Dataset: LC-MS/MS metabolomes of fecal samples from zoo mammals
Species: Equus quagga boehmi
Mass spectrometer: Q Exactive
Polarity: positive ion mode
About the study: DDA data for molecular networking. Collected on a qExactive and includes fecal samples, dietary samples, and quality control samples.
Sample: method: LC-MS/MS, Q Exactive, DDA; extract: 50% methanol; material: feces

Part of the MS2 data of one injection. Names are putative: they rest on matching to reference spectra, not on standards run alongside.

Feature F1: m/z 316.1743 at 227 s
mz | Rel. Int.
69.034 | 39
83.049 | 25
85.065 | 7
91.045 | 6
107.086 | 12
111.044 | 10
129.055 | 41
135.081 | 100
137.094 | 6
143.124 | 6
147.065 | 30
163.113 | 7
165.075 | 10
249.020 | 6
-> Ion C15H26NO6+, likely [M+NH4]+ of C15H22O6; structure open. Estimated probability 0.94.
Peak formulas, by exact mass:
- 69.034: C4H5O+
- 83.049: C5H7O+
- 85.065: C5H9O+
- 107.086: C8H11+
- 111.044: C6H7O2+
- 129.055: C6H9O3+
- 135.081: C9H11O+
- 147.065: C6H11O4+
- 163.113: C11H15O+
- 165.075: C6H13O5+

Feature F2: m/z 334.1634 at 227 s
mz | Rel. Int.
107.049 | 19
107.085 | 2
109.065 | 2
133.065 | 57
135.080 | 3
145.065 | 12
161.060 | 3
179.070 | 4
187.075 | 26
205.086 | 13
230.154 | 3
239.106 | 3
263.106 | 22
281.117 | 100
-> Composition C18H24NO5+; not identified further. Estimated probability 1.00.
Peak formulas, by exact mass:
- 107.049: C7H7O+
- 133.065: C9H9O+
- 145.065: C10H9O+
- 179.070: C10H11O3+
- 187.075: C12H11O2+
- 205.086: C12H13O3+
- 263.106: C18H15O2+ (loss of H9NO3)
- 281.117: C18H17O3+ (loss of 2 H2O + NH3)

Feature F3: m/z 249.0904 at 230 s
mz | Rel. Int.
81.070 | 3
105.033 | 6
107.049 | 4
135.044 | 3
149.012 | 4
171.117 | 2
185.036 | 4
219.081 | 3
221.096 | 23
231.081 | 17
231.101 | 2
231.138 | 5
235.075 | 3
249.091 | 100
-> Composition C17H13O2+; not identified further. Estimated probability 1.00.
Peak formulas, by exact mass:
- 105.033: C7H5O+
- 107.049: C7H7O+
- 135.044: C8H7O2+
- 219.081: C16H11O+ (loss of CH2O)
- 221.096: C16H13O+ (loss of CO)
- 231.081: C17H11O+ (loss of H2O)
- 235.075: C16H11O2+ (loss of CH2)
- 249.091: C17H13O2+ (precursor)

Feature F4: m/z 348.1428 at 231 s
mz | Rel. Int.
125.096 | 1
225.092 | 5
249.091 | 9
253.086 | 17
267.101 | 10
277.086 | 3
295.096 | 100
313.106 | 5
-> Composition C18H22NO6+; not identified further. Estimated probability 0.99.
Peak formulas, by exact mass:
- 225.092: C15H13O2+
- 249.091: C17H13O2+ (loss of CH9NO4)
- 253.086: C16H13O3+ (loss of C2H9NO3)
- 267.101: C17H15O3+ (loss of CH7NO3)
- 295.096: C18H15O4+ (loss of 2 H2O + NH3)

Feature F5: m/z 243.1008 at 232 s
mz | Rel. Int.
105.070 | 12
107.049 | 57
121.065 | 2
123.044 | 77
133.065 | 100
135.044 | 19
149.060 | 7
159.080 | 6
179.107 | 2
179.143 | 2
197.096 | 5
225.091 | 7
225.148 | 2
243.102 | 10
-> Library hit: Equol; C15H14O3; [M+H]+; Oc1ccc(C2COc3cc(O)ccc3C2)cc1. Isomers are not excluded.
Peak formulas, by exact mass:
- 105.070: C8H9+
- 107.049: C7H7O+ hydroxybenzyl
- 121.065: C8H9O+
- 123.044: C7H7O2+
- 133.065: C9H9O+
- 135.044: C8H7O2+
- 149.060: C9H9O2+ from *C1COc2cc(O)ccc2C1
- 243.102: C15H15O3+ (precursor)

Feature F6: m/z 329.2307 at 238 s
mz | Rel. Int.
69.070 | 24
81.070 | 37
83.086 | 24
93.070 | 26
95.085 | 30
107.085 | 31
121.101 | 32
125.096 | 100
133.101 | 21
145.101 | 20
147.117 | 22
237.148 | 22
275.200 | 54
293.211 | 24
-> Composition C18H33O5+; not identified further. Estimated probability 1.00.
Peak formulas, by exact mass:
- 69.070: C5H9+
- 81.070: C6H9+
- 83.086: C6H11+
- 93.070: C7H9+
- 95.085: C7H11+
- 107.085: C8H11+
- 121.101: C9H13+
- 125.096: C8H13O+
- 133.101: C10H13+
- 145.101: C11H13+
- 147.117: C11H15+
- 275.200: C18H27O2+ (loss of 3 H2O)
- 293.211: C18H29O3+ (loss of 2 H2O)

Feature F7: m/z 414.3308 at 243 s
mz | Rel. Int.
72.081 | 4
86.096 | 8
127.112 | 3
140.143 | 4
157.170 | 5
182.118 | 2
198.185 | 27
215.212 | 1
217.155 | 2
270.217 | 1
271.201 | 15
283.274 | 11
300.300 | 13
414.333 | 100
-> Ion C22H44N3O4+, likely [M+H]+ of C22H43N3O4; structure open. Estimated probability 0.97.
Peak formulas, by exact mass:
- 72.081: C4H10N+
- 86.096: C5H12N+
- 127.112: C8H15O+
- 140.143: C9H18N+
- 157.170: C9H21N2+
- 182.118: C10H16NO2+
- 198.185: C12H24NO+
- 217.155: C10H21N2O3+
- 270.217: C14H28N3O2+
- 271.201: C14H27N2O3+
- 283.274: C17H35N2O+
- 300.300: C17H38N3O+
- 414.333: C22H44N3O4+ (precursor)

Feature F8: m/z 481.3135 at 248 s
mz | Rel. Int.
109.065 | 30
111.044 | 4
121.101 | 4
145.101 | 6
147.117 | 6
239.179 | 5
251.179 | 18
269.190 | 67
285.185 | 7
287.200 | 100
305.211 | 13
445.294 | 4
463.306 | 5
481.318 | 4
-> Ion C27H45O7+, likely [M+H]+ of C27H44O7; structure open. Estimated probability 0.91.
Peak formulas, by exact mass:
- 109.065: C7H9O+
- 111.044: C6H7O2+
- 121.101: C9H13+
- 145.101: C11H13+
- 147.117: C11H15+
- 239.179: C18H23+
- 251.179: C19H23+
- 287.200: C19H27O2+
- 305.211: C19H29O3+
- 445.294: C27H41O5+ (loss of 2 H2O)
- 463.306: C27H43O6+ (loss of H2O)
- 481.318: C27H45O7+ (precursor)

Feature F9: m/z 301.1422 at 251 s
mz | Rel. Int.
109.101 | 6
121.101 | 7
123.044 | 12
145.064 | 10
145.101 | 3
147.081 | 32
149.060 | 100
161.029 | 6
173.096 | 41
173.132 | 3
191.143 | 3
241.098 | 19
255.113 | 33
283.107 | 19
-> Composition C18H21O4+; not identified further. Estimated probability 0.94.
Peak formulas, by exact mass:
- 109.101: C8H13+
- 121.101: C9H13+
- 123.044: C7H7O2+
- 145.064: C10H9O+
- 147.081: C10H11O+
- 149.060: C9H9O2+
- 173.096: C12H13O+

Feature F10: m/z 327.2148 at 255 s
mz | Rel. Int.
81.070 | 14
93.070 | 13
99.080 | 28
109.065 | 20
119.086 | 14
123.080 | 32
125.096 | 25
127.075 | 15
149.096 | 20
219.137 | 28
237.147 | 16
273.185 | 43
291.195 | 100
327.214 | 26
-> Ion C18H31O5+, likely [M+H]+ of C18H30O5; structure open. Estimated probability 0.83.
Peak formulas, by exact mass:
- 81.070: C6H9+
- 93.070: C7H9+
- 99.080: C6H11O+
- 109.065: C7H9O+
- 119.086: C9H11+
- 123.080: C8H11O+
- 125.096: C8H13O+
- 127.075: C7H11O2+
- 149.096: C10H13O+
- 273.185: C18H25O2+ (loss of 3 H2O)
- 291.195: C18H27O3+ (loss of 2 H2O)
- 327.214: C18H31O5+ (precursor)

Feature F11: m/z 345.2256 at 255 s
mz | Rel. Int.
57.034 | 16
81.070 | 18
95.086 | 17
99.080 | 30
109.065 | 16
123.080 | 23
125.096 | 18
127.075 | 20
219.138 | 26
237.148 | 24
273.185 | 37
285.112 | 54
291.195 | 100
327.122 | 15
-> Ion C18H33O6+, likely [M+H]+ of C18H32O6; structure open. Estimated probability 0.91.
Peak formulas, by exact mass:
- 57.034: C3H5O+
- 81.070: C6H9+
- 95.086: C7H11+
- 99.080: C6H11O+
- 109.065: C7H9O+
- 123.080: C8H11O+
- 125.096: C8H13O+
- 127.075: C7H11O2+
- 273.185: C18H25O2+ (loss of H8O4)
- 291.195: C18H27O3+ (loss of 3 H2O)
Chance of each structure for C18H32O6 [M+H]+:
- delta14-9-PhytoF, CCC(O)C=CC(O)C1CC(O)C(CCCCCCCC(=O)O)O1: 0.07
- FA 18:2+4O, CCC(O)C1CC(O)C(C=CC(O)CCCCCCCC(=O)O)O1: 0.05
- delta14-10-PhytoF, CCC(O)C=CC1OC(C(O)CCCCCCCC(=O)O)CC1O: 0.04
- not listed: 0.84

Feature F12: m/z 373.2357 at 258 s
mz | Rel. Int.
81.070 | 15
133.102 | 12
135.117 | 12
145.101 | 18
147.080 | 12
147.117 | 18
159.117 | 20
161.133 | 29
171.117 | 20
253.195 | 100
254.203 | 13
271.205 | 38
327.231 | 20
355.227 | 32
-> Level 3: related to the [M+H-H2O]+ ion of a known compound, CC1(C(=O)O)CCCC2(C)C1CCC13CC(CCC21)C1(CO)OC31, with +C3H4O (+56.0262 Da). (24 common, 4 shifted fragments) That gives C23H33O4+. The link is tentative.
Peak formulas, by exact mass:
- 81.070: C6H9+
- 133.102: C10H13+
- 135.117: C10H15+
- 145.101: C11H13+
- 147.080: C10H11O+
- 147.117: C11H15+
- 159.117: C12H15+
- 171.117: C13H15+
- 253.195: C19H25+
- 254.203: C19H26+•
- 271.205: C19H27O+
- 327.231: C22H31O2+ (loss of CH2O2)
- 355.227: C23H31O3+ (loss of H2O)

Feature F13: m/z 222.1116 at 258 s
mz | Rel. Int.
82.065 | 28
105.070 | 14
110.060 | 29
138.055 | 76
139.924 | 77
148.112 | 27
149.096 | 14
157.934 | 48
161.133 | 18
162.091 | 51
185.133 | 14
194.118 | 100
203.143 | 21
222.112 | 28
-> Composition C12H16NO3+; not identified further. Estimated probability 0.99.
Peak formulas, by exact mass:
- 82.065: C5H8N+
- 105.070: C8H9+
- 110.060: C6H8NO+
- 138.055: C7H8NO2+ (loss of C5H8O)
- 148.112: C10H14N+ (loss of C2H2O3)
- 149.096: C10H13O+ (loss of C2H3NO2)
- 162.091: C10H12NO+ (loss of C2H4O2)
- 194.118: C11H16NO2+ (loss of CO)
- 222.112: C12H16NO3+ (precursor)

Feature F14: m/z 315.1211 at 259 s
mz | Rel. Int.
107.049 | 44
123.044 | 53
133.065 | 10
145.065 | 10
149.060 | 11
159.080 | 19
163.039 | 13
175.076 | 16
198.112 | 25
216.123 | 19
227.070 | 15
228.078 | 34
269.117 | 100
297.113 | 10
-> Ion C18H19O5+, likely [M+H]+ of C18H18O5; structure open. Estimated probability 0.97.
Peak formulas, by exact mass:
- 107.049: C7H7O+
- 123.044: C7H7O2+
- 133.065: C9H9O+
- 145.065: C10H9O+
- 149.060: C9H9O2+
- 159.080: C11H11O+
- 163.039: C9H7O3+
- 175.076: C11H11O2+
- 227.070: C14H11O3+ (loss of C4H8O2)
- 228.078: C14H12O3+•
- 269.117: C17H17O3+ (loss of CH2O2)
- 297.113: C18H17O4+ (loss of H2O)

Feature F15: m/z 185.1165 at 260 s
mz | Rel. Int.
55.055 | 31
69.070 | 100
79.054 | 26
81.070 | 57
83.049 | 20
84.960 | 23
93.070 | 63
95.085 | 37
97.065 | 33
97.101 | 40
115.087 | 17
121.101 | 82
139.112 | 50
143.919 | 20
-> Level 3: related to the [M+H]+ ion of Allyl hexanoate, C=CCOC(=O)CCCCC, with +CO (+27.9949 Da). (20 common, 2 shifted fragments) Ion C10H17O3+, neutral C10H16O3. Treat the relationship as a lead only.
Peak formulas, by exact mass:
- 55.055: C4H7+
- 69.070: C5H9+
- 79.054: C6H7+
- 81.070: C6H9+
- 83.049: C5H7O+
- 93.070: C7H9+ (loss of C3H8O3)
- 95.085: C7H11+ (loss of C3H6O3)
- 97.065: C6H9O+ (loss of C4H8O2)
- 97.101: C7H13+ (loss of C3H4O3)
- 121.101: C9H13+ (loss of CH2O2 + H2O)
- 139.112: C9H15O+ (loss of CH2O2)

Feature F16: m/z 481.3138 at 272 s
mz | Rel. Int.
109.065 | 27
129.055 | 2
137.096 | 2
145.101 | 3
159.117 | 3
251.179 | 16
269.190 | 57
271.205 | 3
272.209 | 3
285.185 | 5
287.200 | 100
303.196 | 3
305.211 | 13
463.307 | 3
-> Ion C27H45O7+, likely [M+H]+ of C27H44O7; structure open. Class: Steroids and steroid derivatives. Estimated probability 0.92.
Peak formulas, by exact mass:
- 109.065: C7H9O+
- 251.179: C19H23+
- 287.200: C19H27O2+
- 305.211: C19H29O3+

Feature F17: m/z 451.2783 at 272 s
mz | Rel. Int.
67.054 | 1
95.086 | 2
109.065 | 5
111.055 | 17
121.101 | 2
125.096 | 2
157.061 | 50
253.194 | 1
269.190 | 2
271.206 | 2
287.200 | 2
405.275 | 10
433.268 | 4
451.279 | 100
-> Composition C24H39N2O6+; not identified further. Estimated probability 0.97.
Peak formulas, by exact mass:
- 95.086: C7H11+
- 109.065: C7H9O+
- 111.055: C5H7N2O+
- 125.096: C8H13O+
- 157.061: C6H9N2O3+
- 269.190: C19H25O+
- 287.200: C19H27O2+
- 405.275: C23H37N2O4+ (loss of CH2O2)
- 433.268: C24H37N2O5+ (loss of H2O)
- 451.279: C24H39N2O6+ (precursor)

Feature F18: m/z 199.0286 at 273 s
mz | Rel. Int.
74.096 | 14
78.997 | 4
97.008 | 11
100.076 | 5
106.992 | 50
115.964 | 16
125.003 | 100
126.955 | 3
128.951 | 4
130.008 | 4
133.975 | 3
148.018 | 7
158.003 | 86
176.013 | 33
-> No confident match or formula.

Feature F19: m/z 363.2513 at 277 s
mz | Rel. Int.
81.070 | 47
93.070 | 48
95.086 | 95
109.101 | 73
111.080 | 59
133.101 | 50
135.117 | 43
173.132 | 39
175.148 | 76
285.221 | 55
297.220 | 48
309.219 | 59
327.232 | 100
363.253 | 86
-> Composition C22H35O4+; not identified further. Estimated probability 1.00.
Peak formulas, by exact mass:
- 81.070: C6H9+
- 93.070: C7H9+
- 95.086: C7H11+
- 109.101: C8H13+
- 111.080: C7H11O+
- 133.101: C10H13+
- 135.117: C10H15+
- 173.132: C13H17+
- 175.148: C13H19+
- 285.221: C20H29O+ (loss of C2H6O3)
- 297.220: C21H29O+ (loss of CH6O3)
- 327.232: C22H31O2+ (loss of 2 H2O)
- 363.253: C22H35O4+ (precursor)

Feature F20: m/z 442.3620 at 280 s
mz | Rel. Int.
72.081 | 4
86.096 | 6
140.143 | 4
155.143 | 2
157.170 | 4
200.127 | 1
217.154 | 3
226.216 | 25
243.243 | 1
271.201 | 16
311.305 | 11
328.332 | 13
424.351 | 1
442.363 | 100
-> Ion C24H48N3O4+, likely [M+H]+ of C24H47N3O4; structure open. Estimated probability 0.99.
Peak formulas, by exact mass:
- 72.081: C4H10N+
- 86.096: C5H12N+
- 140.143: C9H18N+
- 155.143: C10H19O+
- 157.170: C9H21N2+
- 200.127: C10H18NO3+
- 217.154: C10H21N2O3+
- 226.216: C14H28NO+
- 243.243: C14H31N2O+
- 271.201: C14H27N2O3+
- 311.305: C19H39N2O+
- 328.332: C19H42N3O+
- 442.363: C24H48N3O4+ (precursor)
Chance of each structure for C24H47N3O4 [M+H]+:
- CCCCCCCCCC(=O)NCCCCNCCCCCNC(=O)CCCC(=O)O (in silico): 0.22
- not listed: 0.78

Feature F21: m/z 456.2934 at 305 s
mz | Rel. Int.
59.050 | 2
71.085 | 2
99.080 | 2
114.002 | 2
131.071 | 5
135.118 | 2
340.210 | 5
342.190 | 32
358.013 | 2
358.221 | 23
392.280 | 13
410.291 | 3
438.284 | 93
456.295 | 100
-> Formula only (level 4): C24H41NO7, [M+H]+.
Peak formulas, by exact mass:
- 131.071: C6H11O3+
- 342.190: C17H28NO6+
- 358.221: C18H32NO6+ (loss of C6H10O)
- 392.280: C23H38NO4+ (loss of CH2O2 + H2O)
- 438.284: C24H40NO6+ (loss of H2O)
- 456.295: C24H42NO7+ (precursor)

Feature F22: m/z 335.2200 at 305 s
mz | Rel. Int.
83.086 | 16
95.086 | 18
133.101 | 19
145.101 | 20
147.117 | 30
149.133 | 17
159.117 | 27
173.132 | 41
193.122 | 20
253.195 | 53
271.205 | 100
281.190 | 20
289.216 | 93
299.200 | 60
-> Ion C20H31O4+, likely [M+H]+ of C20H30O4; structure open. Estimated probability 0.90.
Peak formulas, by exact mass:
- 83.086: C6H11+
- 95.086: C7H11+
- 133.101: C10H13+
- 145.101: C11H13+
- 147.117: C11H15+
- 149.133: C11H17+
- 159.117: C12H15+
- 173.132: C13H17+
- 193.122: C12H17O2+
- 253.195: C19H25+ (loss of CH6O4)
- 271.205: C19H27O+ (loss of CH2O2 + H2O)
- 281.190: C20H25O+ (loss of 3 H2O)
- 289.216: C19H29O2+ (loss of CH2O2)
- 299.200: C20H27O2+ (loss of 2 H2O)
Chance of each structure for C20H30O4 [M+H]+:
- Agathic acid, C=C1CCC2C(C)(C(=O)O)CCCC2(C)C1CCC(C)=CC(=O)O: 0.14
- C=CC1(C)CC(O)C2(CCC3C(C)(C(=O)O)CCCC3(C)C2=O)C1: 0.11
- CC1(C(=O)O)CCCC2(C)C3CCC4CC3(CCC12)CC4C(=O)O: 0.07
- not listed: 0.68

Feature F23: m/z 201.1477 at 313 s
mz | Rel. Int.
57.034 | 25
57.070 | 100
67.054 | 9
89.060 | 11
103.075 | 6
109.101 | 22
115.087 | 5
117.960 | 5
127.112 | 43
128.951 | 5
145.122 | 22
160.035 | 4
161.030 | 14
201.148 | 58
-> Composition C11H21O3+; not identified further. Estimated probability 1.00.
Peak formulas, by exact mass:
- 57.034: C3H5O+
- 57.070: C4H9+
- 67.054: C5H7+
- 103.075: C5H11O2+ (loss of C6H10O)
- 109.101: C8H13+ (loss of C3H8O3)
- 127.112: C8H15O+ (loss of C3H6O2)
- 145.122: C8H17O2+ (loss of C3H4O)
- 201.148: C11H21O3+ (precursor)

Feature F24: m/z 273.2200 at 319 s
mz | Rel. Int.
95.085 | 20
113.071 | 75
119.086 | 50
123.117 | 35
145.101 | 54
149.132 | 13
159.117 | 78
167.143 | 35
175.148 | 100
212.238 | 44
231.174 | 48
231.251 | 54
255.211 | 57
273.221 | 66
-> Composition C19H29O+; not identified further. Estimated probability 1.00.
Peak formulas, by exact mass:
- 95.085: C7H11+
- 119.086: C9H11+
- 123.117: C9H15+
- 145.101: C11H13+
- 149.132: C11H17+
- 159.117: C12H15+
- 167.143: C11H19O+
- 175.148: C13H19+ (loss of C6H10O)
- 231.174: C16H23O+ (loss of C3H6)
- 255.211: C19H27+ (loss of H2O)
- 273.221: C19H29O+ (precursor)

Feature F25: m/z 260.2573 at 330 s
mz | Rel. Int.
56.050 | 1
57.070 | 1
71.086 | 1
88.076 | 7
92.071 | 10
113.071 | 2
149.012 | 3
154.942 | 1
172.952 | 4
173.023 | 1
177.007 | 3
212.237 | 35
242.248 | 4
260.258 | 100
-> Composition C15H34NO2+; not identified further. Estimated probability 1.00.
Peak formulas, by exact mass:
- 88.076: C4H10NO+
- 92.071: C3H10NO2+
- 212.237: C14H30N+ (loss of CH4O2)
- 242.248: C15H32NO+ (loss of H2O)
- 260.258: C15H34NO2+ (precursor)
Chance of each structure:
- N-(2-hydroxyethyl)-N-methyldodecan-1-amine oxide, CCCCCCCCCCCC[N+](C)([O-])CCO as [M+H]+: 0.20
- dodecyl-bis(hydroxymethyl)-methylazanium, CCCCCCCCCCCC[N+](C)(CO)CO as [M]+: 0.06
- not listed: 0.74

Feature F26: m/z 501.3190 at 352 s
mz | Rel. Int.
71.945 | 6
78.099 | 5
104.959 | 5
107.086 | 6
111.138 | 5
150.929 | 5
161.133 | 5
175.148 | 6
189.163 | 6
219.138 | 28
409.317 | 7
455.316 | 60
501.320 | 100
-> Composition C30H45O6+; not identified further. Estimated probability 0.99.
Peak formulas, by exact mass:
- 107.086: C8H11+
- 161.133: C12H17+
- 175.148: C13H19+
- 219.138: C14H19O2+
- 455.316: C29H43O4+ (loss of CH2O2)
- 501.320: C30H45O6+ (precursor)

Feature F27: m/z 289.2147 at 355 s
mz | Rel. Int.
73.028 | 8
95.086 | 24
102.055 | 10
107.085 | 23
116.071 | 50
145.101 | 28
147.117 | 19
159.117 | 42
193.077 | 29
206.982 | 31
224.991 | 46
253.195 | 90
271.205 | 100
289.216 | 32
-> Composition C19H29O2+; not identified further. Estimated probability 0.94.
Peak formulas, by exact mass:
- 73.028: C3H5O2+
- 95.086: C7H11+
- 107.085: C8H11+
- 145.101: C11H13+
- 147.117: C11H15+
- 159.117: C12H15+
- 253.195: C19H25+ (loss of 2 H2O)
- 271.205: C19H27O+ (loss of H2O)
- 289.216: C19H29O2+ (precursor)
Chance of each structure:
- Dehydroepiandrosterone, CC12CCC3C(CC=C4CC(O)CCC43C)C1CCC2=O as [M+H]+: 0.30
- CC12CCC(O)CC1=CCC1C2CCC2(C)C1CCC2(O)O as [M+H-H2O]+: 0.04
- CC12CCC(O)CC1=CCC1C2CCC2(C)C1CC1OC12 as [M+H]+: 0.04
- CC12CC3OC4CCC5C(CC=C1CC3O)C2CCC45C as [M+H]+: 0.03
- not listed: 0.59

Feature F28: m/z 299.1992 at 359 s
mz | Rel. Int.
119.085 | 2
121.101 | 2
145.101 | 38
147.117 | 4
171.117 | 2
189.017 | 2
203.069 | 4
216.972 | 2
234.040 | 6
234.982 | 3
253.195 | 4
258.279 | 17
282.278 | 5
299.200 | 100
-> Composition C20H27O2+; not identified further. Estimated probability 0.98.
Peak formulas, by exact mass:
- 119.085: C9H11+
- 121.101: C9H13+
- 145.101: C11H13+
- 147.117: C11H15+
- 171.117: C13H15+
- 253.195: C19H25+ (loss of CH2O2)
- 299.200: C20H27O2+ (precursor)
Chance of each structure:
- CC(C)(O)c1ccc2c(c1)CCC1C(C)(C(=O)O)CCCC21C as [M+H-H2O]+: 0.49
- C=C(C)c1ccc2c(c1)CCC1C(C)(C(=O)O)CCCC21C as [M+H]+: 0.09
- CC(C)c1ccc2c(c1)C(O)CC1C(C)(C(=O)O)CCCC21C as [M+H-H2O]+: 0.03
- C=CCc1ccc2c(c1)CCC1C(C)(C(=O)O)CCCC21C as [M+H]+: 0.03
- not listed: 0.36

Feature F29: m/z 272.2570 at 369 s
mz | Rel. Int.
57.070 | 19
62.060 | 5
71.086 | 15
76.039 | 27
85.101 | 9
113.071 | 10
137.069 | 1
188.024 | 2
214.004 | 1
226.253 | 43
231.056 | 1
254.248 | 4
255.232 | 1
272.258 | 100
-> [M+H]+ of C16H33NO2; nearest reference CCCCCCCCCCCCCCNCC(=O)O, or a close isomer. The spectrum does not place double bonds or branches.
Peak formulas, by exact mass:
- 57.070: C4H9+
- 71.086: C5H11+
- 76.039: C2H6NO2+
- 85.101: C6H13+
- 226.253: C15H32N+ (loss of CH2O2)
- 272.258: C16H34NO2+ (precursor)

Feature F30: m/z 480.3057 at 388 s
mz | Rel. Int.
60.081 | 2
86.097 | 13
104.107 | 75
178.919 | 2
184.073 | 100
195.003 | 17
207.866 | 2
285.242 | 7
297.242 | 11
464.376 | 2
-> Fragments are those of a lysophosphatidylcholine. Mass fits LPC 15:1, C23H46NO7P, as [M+H]+. The chain is known only by its carbons and double bonds.
Peak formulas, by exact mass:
- 86.097: C5H12N+
- 104.107: C5H14NO+
- 184.073: C5H15NO4P+
- 285.242: C17H33O3+
- 297.242: C18H33O3+
